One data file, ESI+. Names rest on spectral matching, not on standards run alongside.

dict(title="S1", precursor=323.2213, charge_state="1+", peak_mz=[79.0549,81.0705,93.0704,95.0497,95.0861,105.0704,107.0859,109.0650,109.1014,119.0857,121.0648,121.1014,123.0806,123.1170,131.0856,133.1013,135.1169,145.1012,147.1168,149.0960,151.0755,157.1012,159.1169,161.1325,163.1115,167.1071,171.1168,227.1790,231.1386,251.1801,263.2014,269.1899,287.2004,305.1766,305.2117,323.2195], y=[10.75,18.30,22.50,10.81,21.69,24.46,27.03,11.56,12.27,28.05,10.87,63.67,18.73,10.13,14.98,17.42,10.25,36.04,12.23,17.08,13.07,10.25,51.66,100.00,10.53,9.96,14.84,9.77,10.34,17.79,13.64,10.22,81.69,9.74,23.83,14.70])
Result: The ion is C19H31O4+. RT 8.8 min.
Fragment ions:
323.2195: C19H31O4+ (precursor)
305.2117: C19H29O3+ (loss of H2O)
287.2004: C19H27O2+ (loss of 2 H2O)
269.1899: C19H25O+ (loss of 3 H2O)
263.2014: C17H27O2+ (loss of C2H4O2)
251.1801: C19H23+ (loss of H8O4)
227.1790: C17H23+ (loss of C2H8O4)
171.1168: C13H15+ (loss of C6H16O4)
167.1071: C10H15O2+ (loss of C9H16O2)
163.1115: C11H15O+ (loss of C8H16O3)
161.1325: C12H17+ (loss of C7H14O4)
159.1169: C12H15+ (loss of C7H16O4)
157.1012: C12H13+ (loss of C7H18O4)
151.0755: C9H11O2+ (loss of C10H20O2)
149.0960: C10H13O+ (loss of C9H18O3)
147.1168: C11H15+ (loss of C8H16O4)
135.1169: C10H15+ (loss of C9H16O4)
131.0856: C10H11+ (loss of C9H20O4)
123.1170: C9H15+
121.0648: C8H9O+
119.0857: C9H11+
109.1014: C8H13+
109.0650: C7H9O+
107.0859: C8H11+
105.0704: C8H9+
95.0861: C7H11+
95.0497: C6H7O+
93.0704: C7H9+
81.0705: C6H9+
79.0549: C6H7+

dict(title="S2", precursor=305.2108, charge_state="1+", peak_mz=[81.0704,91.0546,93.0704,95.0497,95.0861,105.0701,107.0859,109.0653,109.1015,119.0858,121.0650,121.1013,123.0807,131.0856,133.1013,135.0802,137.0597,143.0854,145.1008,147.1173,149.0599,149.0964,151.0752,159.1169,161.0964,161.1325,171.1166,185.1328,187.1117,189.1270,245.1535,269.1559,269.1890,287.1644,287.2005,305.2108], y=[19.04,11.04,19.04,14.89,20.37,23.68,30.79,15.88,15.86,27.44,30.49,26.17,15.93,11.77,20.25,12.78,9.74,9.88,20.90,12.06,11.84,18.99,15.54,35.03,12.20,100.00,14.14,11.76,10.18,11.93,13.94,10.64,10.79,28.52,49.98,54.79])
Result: The ion is C19H29O3+. May be an in-source fragment of S1. RT 8.8 min.
Fragment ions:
305.2108: C19H29O3+ (precursor)
287.2005: C19H27O2+ (loss of H2O)
245.1535: C16H21O2+ (loss of C3H8O)
189.1270: C13H17O+ (loss of C6H12O2)
187.1117: C13H15O+ (loss of C6H14O2)
185.1328: C14H17+ (loss of C5H12O3)
171.1166: C13H15+ (loss of C6H14O3)
161.1325: C12H17+ (loss of C7H12O3)
161.0964: C11H13O+ (loss of C8H16O2)
159.1169: C12H15+ (loss of C7H14O3)
151.0752: C9H11O2+ (loss of C10H18O)
149.0964: C10H13O+ (loss of C9H16O2)
149.0599: C9H9O2+ (loss of C10H20O)
147.1173: C11H15+ (loss of C8H14O3)
143.0854: C11H11+ (loss of C8H18O3)
137.0597: C8H9O2+ (loss of C11H20O)
131.0856: C10H11+ (loss of C9H18O3)
121.0650: C8H9O+ (loss of C11H20O2)
119.0858: C9H11+ (loss of C10H18O3)
109.1015: C8H13+ (loss of C11H16O3)
109.0653: C7H9O+ (loss of C12H20O2)
107.0859: C8H11+ (loss of C11H18O3)
105.0701: C8H9+
95.0861: C7H11+
95.0497: C6H7O+
93.0704: C7H9+
91.0546: C7H7+
81.0704: C6H9+

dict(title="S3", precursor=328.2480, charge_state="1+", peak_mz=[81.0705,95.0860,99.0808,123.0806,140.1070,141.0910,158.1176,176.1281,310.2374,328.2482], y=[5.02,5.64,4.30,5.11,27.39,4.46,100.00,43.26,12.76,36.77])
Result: Level 3: C18H33NO4 | [M+H]+ | CC(C)CC1NC(=O)CCCCCCCC(C)OC(=O)CC1O or isomer. RT 8.9 min.
Fragment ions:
328.2482: C18H34NO4+ (precursor)
310.2374: C18H32NO3+ (loss of H2O)
176.1281: C8H18NO3+ (loss of C10H16O)
158.1176: C8H16NO2+ (loss of C10H18O2)
140.1070: C8H14NO+ (loss of C10H20O3)

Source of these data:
Source given for the study: environmental samples
Instrument: Q Exactive
Sample: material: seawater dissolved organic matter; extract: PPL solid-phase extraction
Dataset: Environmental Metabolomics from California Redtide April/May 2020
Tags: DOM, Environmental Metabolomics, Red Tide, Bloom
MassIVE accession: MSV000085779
